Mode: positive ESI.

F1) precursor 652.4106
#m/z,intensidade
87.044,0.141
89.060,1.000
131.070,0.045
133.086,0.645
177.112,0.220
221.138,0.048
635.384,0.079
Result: Formula C28H58O15, ion [M+NH4]+. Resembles HO-PEG14-OH (OCCOCCOCCOCCOCCOCCOCCOCCOCCOCCOCCOCCOCCOCCO) but not peak for peak; possibly an isomer. Elutes at 203 s.
Fragment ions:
  m/z 87.044 C4H7O2+
  m/z 89.060 C4H9O2+
  m/z 131.070 C6H11O3+
  m/z 133.086 C6H13O3+
  m/z 177.112 C8H17O4+
  m/z 221.138 C10H21O5+

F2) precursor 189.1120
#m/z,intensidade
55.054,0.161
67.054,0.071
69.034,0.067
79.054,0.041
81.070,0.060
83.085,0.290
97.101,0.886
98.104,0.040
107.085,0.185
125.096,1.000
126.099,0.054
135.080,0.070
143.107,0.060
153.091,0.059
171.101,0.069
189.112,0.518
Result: [M+H]+ of Azelaic acid (C9H16O4); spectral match. O=C(O)CCCCCCCC(=O)O In shorthand, FA 9:1;O2. (Lipids and lipid-like molecules / Fatty Acyls). Elutes at 207 s.
Fragment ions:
  m/z 55.054 C4H7+
  m/z 67.054 C5H7+
  m/z 69.034 C4H5O+
  m/z 79.054 C6H7+
  m/z 81.070 C6H9+
  m/z 83.085 C6H11+
  m/z 97.101 C7H13+
  m/z 107.085 C8H11+
  m/z 125.096 C8H13O+
  m/z 135.080 C9H11O+
  m/z 143.107 C8H15O2+
  m/z 153.091 C9H13O2+
  m/z 171.101 C9H15O3+
  m/z 189.112 C9H17O4+ (precursor)

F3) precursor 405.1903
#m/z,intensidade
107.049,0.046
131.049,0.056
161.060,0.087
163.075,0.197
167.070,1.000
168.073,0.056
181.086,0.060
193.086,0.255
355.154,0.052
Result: Ion formula C22H29O7+; adduct and structure open. Confidence 1.00. Elutes at 203 s.
Fragment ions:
  m/z 107.049 C7H7O+
  m/z 131.049 C9H7O+
  m/z 161.060 C10H9O2+
  m/z 163.075 C10H11O2+
  m/z 167.070 C9H11O3+
  m/z 181.086 C10H13O3+
  m/z 193.086 C11H13O3+
  m/z 355.154 C21H23O5+

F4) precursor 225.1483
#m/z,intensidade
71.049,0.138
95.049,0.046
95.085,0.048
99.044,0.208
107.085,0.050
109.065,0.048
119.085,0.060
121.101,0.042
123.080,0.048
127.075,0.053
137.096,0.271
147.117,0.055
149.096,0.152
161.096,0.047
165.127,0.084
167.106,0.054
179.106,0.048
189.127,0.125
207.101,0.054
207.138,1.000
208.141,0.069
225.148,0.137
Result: Likely formula C13H20O3 ([M+H]+, ion C13H21O3+). Confidence 0.92. Elutes at 206 s.
Fragment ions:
  m/z 71.049 C4H7O+
  m/z 95.049 C6H7O+
  m/z 95.085 C7H11+
  m/z 99.044 C5H7O2+
  m/z 107.085 C8H11+
  m/z 109.065 C7H9O+
  m/z 119.085 C9H11+
  m/z 121.101 C9H13+
  m/z 123.080 C8H11O+
  m/z 127.075 C7H11O2+
  m/z 137.096 C9H13O+
  m/z 147.117 C11H15+
  m/z 149.096 C10H13O+
  m/z 161.096 C11H13O+
  m/z 165.127 C11H17O+
  m/z 167.106 C10H15O2+
  m/z 179.106 C11H15O2+
  m/z 189.127 C13H17O+
  m/z 207.138 C13H19O2+
  m/z 225.148 C13H21O3+ (precursor)

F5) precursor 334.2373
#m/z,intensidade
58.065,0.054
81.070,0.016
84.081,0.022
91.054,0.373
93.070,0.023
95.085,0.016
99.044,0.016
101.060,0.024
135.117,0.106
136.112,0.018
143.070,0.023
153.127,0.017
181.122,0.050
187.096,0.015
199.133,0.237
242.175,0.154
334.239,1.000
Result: Ion formula C20H32NO3+; adduct and structure open. Likely class: Benzene and substituted derivatives. Confidence 1.00. Elutes at 205 s.
Fragment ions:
  m/z 58.065 C3H8N+
  m/z 81.070 C6H9+
  m/z 84.081 C5H10N+
  m/z 91.054 C7H7+
  m/z 93.070 C7H9+
  m/z 95.085 C7H11+
  m/z 99.044 C5H7O2+
  m/z 101.060 C5H9O2+
  m/z 135.117 C10H15+
  m/z 136.112 C9H14N+
  m/z 143.070 C7H11O3+
  m/z 153.127 C10H17O+
  m/z 181.122 C11H17O2+
  m/z 199.133 C11H19O3+
  m/z 242.175 C13H24NO3+
  m/z 334.239 C20H32NO3+ (precursor)

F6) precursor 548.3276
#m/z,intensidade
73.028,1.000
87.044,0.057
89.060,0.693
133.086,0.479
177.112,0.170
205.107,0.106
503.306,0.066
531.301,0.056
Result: Likely formula C23H46O13 ([M+NH4]+, ion C23H50NO13+). Likely class: Carboxylic acids and derivatives. Confidence 0.88. Elutes at 205 s.
Fragment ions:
  m/z 73.028 C3H5O2+
  m/z 87.044 C4H7O2+
  m/z 89.060 C4H9O2+
  m/z 133.086 C6H13O3+
  m/z 177.112 C8H17O4+
  m/z 205.107 C9H17O5+
  m/z 503.306 C22H47O12+
  m/z 531.301 C23H47O13+
Candidates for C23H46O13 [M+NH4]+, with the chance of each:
  0.20 O=COCCOCCOCCOCCOCCOCCOCCOCCOCCOCCOCCO (in silico)
  0.80 none of these

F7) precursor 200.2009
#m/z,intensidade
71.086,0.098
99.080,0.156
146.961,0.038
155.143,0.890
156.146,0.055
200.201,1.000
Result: Ion formula C12H26NO+; adduct and structure open. Confidence 1.00. Elutes at 202 s.
Fragment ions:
  m/z 71.086 C5H11+
  m/z 99.080 C6H11O+
  m/z 155.143 C10H19O+
  m/z 200.201 C12H26NO+ (precursor)

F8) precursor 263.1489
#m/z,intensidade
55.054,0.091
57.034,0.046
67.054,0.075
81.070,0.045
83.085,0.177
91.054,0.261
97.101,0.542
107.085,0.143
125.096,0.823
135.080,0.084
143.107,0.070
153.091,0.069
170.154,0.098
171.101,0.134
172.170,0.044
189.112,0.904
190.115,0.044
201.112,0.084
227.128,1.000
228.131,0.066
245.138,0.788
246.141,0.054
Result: Tentative: MG 9:1;O2 (C12H22O6, [M+H]+). (monoacylglycerol). Elutes at 202 s.
Fragment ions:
  m/z 55.054 C4H7+
  m/z 57.034 C3H5O+
  m/z 67.054 C5H7+
  m/z 81.070 C6H9+
  m/z 83.085 C6H11+
  m/z 91.054 C7H7+
  m/z 97.101 C7H13+
  m/z 107.085 C8H11+
  m/z 125.096 C8H13O+
  m/z 135.080 C9H11O+
  m/z 143.107 C8H15O2+
  m/z 153.091 C9H13O2+
  m/z 171.101 C9H15O3+
  m/z 189.112 C9H17O4+
  m/z 227.128 C12H19O4+
  m/z 245.138 C12H21O5+

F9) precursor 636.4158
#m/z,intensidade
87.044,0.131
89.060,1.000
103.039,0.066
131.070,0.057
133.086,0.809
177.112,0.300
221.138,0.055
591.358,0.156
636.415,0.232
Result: Likely formula C28H58O14 ([M+NH4]+, ion C28H62NO14+). Likely class: Organooxygen compounds. Confidence 0.93. Elutes at 199 s.
Fragment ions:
  m/z 87.044 C4H7O2+
  m/z 89.060 C4H9O2+
  m/z 103.039 C4H7O3+
  m/z 131.070 C6H11O3+
  m/z 133.086 C6H13O3+
  m/z 177.112 C8H17O4+
  m/z 221.138 C10H21O5+
  m/z 591.358 C26H55O14+
  m/z 636.415 C28H62NO14+ (precursor)
Candidates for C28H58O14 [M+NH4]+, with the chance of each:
  0.19 CCOCCOCCOCCOCCOCCOCCOCCOCCOCCOCCOCCOCCOCCO
  0.13 OCCOCCOCCOCCOCCOCCOCCCCOCCOCCOCCOCCOCCOCCO (in silico)
  0.68 none of these

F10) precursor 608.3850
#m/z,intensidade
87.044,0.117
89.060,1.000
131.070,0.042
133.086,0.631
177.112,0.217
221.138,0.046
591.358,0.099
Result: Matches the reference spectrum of HO-PEG13-OH. Formula C26H54O14, ion [M+NH4]+, structure OCCOCCOCCOCCOCCOCCOCCOCCOCCOCCOCCOCCOCCO. Elutes at 198 s.
Fragment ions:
  m/z 87.044 C4H7O2+
  m/z 89.060 C4H9O2+ (piece *CCOCCO)
  m/z 133.086 C6H13O3+ (piece *CCOCCOCCO)
  m/z 177.112 C8H17O4+ (piece *CCOCCOCCOCCO)
  m/z 221.138 C10H21O5+ (piece *CCOCCOCCOCCOCCO)

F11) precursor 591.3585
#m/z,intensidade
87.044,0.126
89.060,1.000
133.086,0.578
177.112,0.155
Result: [M+H]+ of HO-PEG13-OH (C26H54O14); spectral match. OCCOCCOCCOCCOCCOCCOCCOCCOCCOCCOCCOCCOCCO Co-elutes with F9, which gives this ion as a fragment: possibly formed in the source. Elutes at 198 s.
Fragment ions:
  m/z 87.044 C4H7O2+
  m/z 89.060 C4H9O2+ (piece *CCOCCO)
  m/z 133.086 C6H13O3+ (piece *CCOCCOCCO)
  m/z 177.112 C8H17O4+ (piece *CCOCCOCCOCCO)

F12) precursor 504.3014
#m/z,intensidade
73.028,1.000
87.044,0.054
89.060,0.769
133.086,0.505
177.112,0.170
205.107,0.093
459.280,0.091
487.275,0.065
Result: Level 3: related to the [M+NH4]+ ion of undecaethylene glycol, OCCOCCOCCOCCOCCOCCOCCOCCOCCOCCOCCO, with -CH4 (-16.0313 Da). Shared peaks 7, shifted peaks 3. Formula C21H42O12, [M+NH4]+. The formula is firmer than the structure. Elutes at 197 s.
Fragment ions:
  m/z 73.028 C3H5O2+
  m/z 87.044 C4H7O2+
  m/z 89.060 C4H9O2+
  m/z 133.086 C6H13O3+
  m/z 177.112 C8H17O4+
  m/z 205.107 C9H17O5+
  m/z 487.275 C21H43O12+

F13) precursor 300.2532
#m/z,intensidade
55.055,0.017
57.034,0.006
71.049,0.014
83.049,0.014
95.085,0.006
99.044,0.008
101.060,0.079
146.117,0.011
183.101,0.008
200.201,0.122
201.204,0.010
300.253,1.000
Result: Ion formula C17H34NO3+; adduct and structure open. Likely class: Fatty Acyls. Confidence 0.99. Elutes at 198 s.
Fragment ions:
  m/z 55.055 C4H7+
  m/z 57.034 C3H5O+
  m/z 71.049 C4H7O+
  m/z 83.049 C5H7O+
  m/z 95.085 C7H11+
  m/z 99.044 C5H7O2+
  m/z 101.060 C5H9O2+
  m/z 146.117 C7H16NO2+
  m/z 200.201 C12H26NO+
  m/z 300.253 C17H34NO3+ (precursor)

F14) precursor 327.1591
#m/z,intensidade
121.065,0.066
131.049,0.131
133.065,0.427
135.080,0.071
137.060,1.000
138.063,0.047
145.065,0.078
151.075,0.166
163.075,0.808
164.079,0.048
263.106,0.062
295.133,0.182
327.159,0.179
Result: Ion formula C20H23O4+; adduct and structure open. Confidence 1.00. Elutes at 200 s.
Fragment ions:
  m/z 121.065 C8H9O+
  m/z 131.049 C9H7O+
  m/z 133.065 C9H9O+
  m/z 135.080 C9H11O+
  m/z 137.060 C8H9O2+
  m/z 145.065 C10H9O+
  m/z 151.075 C9H11O2+
  m/z 163.075 C10H11O2+
  m/z 263.106 C18H15O2+
  m/z 295.133 C19H19O3+
  m/z 327.159 C20H23O4+ (precursor)

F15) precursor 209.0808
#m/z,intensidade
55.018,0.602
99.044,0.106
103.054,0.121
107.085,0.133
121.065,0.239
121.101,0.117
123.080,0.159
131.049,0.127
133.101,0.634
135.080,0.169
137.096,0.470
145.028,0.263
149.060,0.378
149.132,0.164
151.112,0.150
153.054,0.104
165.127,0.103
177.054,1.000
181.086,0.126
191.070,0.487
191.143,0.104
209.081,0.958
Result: Ion formula C11H13O4+; adduct and structure open. Confidence 1.00. Elutes at 201 s.
Fragment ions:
  m/z 55.018 C3H3O+
  m/z 99.044 C5H7O2+
  m/z 103.054 C8H7+
  m/z 107.085 C8H11+
  m/z 121.065 C8H9O+
  m/z 121.101 C9H13+
  m/z 123.080 C8H11O+
  m/z 131.049 C9H7O+
  m/z 135.080 C9H11O+
  m/z 137.096 C9H13O+
  m/z 145.028 C9H5O2+
  m/z 149.060 C9H9O2+
  m/z 153.054 C8H9O3+
  m/z 177.054 C10H9O3+
  m/z 181.086 C10H13O3+
  m/z 191.070 C11H11O3+
  m/z 209.081 C11H13O4+ (precursor)

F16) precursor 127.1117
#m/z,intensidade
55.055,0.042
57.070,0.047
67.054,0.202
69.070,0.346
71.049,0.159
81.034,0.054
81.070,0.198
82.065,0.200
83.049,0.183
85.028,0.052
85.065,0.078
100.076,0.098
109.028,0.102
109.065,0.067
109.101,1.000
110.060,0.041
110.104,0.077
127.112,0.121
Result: Ion formula C8H15O+; adduct and structure open. Confidence 1.00. Elutes at 197 s.
Fragment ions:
  m/z 55.055 C4H7+
  m/z 57.070 C4H9+
  m/z 67.054 C5H7+
  m/z 69.070 C5H9+
  m/z 71.049 C4H7O+
  m/z 81.070 C6H9+
  m/z 83.049 C5H7O+
  m/z 85.065 C5H9O+
  m/z 109.101 C8H13+
  m/z 127.112 C8H15O+ (precursor)
Candidates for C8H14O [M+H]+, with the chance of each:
  0.32 sulcatone, CC(=O)CCC=C(C)C
  0.05 5-Octen-2-one, CCC=CCCC(C)=O
  0.05 5-Methyl-5-hepten-2-one, CC=C(C)CCC(C)=O
  0.58 none of these

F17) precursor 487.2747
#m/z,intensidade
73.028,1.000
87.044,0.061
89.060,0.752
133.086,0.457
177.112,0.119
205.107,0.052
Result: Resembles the [M+H]+ spectrum of undecaethylene glycol (OCCOCCOCCOCCOCCOCCOCCOCCOCCOCCOCCO, m/z 503.3062); the precursor differs by -CH4. 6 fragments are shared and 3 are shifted. That gives C21H42O12 ([M+H]+). Treat the relationship as a lead only. Elutes at 200 s.
Fragment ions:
  m/z 73.028 C3H5O2+
  m/z 87.044 C4H7O2+
  m/z 89.060 C4H9O2+
  m/z 133.086 C6H13O3+
  m/z 177.112 C8H17O4+
  m/z 205.107 C9H17O5+

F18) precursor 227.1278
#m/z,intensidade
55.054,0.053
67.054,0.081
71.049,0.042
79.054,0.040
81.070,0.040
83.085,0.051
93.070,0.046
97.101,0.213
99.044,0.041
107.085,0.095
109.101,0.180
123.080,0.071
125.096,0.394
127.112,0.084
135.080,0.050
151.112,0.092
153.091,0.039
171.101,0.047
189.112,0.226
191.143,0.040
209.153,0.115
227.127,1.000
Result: Ion formula C12H19O4+; adduct and structure open. May be an in-source fragment. Confidence 1.00. Elutes at 201 s.
Fragment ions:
  m/z 55.054 C4H7+
  m/z 67.054 C5H7+
  m/z 71.049 C4H7O+
  m/z 79.054 C6H7+
  m/z 81.070 C6H9+
  m/z 83.085 C6H11+
  m/z 93.070 C7H9+
  m/z 97.101 C7H13+
  m/z 99.044 C5H7O2+
  m/z 107.085 C8H11+
  m/z 109.101 C8H13+
  m/z 123.080 C8H11O+
  m/z 125.096 C8H13O+
  m/z 127.112 C8H15O+
  m/z 135.080 C9H11O+
  m/z 151.112 C10H15O+
  m/z 153.091 C9H13O2+
  m/z 171.101 C9H15O3+
  m/z 189.112 C9H17O4+
  m/z 227.127 C12H19O4+ (precursor)

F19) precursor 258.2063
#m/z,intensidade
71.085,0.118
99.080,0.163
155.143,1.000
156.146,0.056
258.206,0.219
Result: Tentative composition C14H28NO3+. Confidence 0.80. Elutes at 204 s.
Fragment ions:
  m/z 71.085 C5H11+
  m/z 99.080 C6H11O+
  m/z 155.143 C10H19O+
  m/z 258.206 C14H28NO3+ (precursor)

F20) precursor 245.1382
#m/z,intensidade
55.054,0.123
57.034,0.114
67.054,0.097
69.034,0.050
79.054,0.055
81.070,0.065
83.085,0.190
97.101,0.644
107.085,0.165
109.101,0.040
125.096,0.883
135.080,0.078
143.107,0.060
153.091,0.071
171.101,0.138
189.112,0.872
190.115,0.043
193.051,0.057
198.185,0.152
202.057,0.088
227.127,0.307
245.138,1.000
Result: Ion formula C12H21O5+; adduct and structure open. Confidence 1.00. Elutes at 203 s.
Fragment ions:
  m/z 55.054 C4H7+
  m/z 57.034 C3H5O+
  m/z 67.054 C5H7+
  m/z 69.034 C4H5O+
  m/z 79.054 C6H7+
  m/z 81.070 C6H9+
  m/z 83.085 C6H11+
  m/z 97.101 C7H13+
  m/z 107.085 C8H11+
  m/z 109.101 C8H13+
  m/z 125.096 C8H13O+
  m/z 135.080 C9H11O+
  m/z 143.107 C8H15O2+
  m/z 153.091 C9H13O2+
  m/z 171.101 C9H15O3+
  m/z 189.112 C9H17O4+
  m/z 227.127 C12H19O4+
  m/z 245.138 C12H21O5+ (precursor)

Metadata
Source given for the study: built environment
Instrument: Q Exactive
Study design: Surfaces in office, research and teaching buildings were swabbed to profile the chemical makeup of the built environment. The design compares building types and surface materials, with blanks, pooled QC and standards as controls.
Sample: setting: research building; material: plastic surface swab; extract: 50% ethanol; surface location: water_fountain; method: C18 positive ESI Q Exactive Plus
Study: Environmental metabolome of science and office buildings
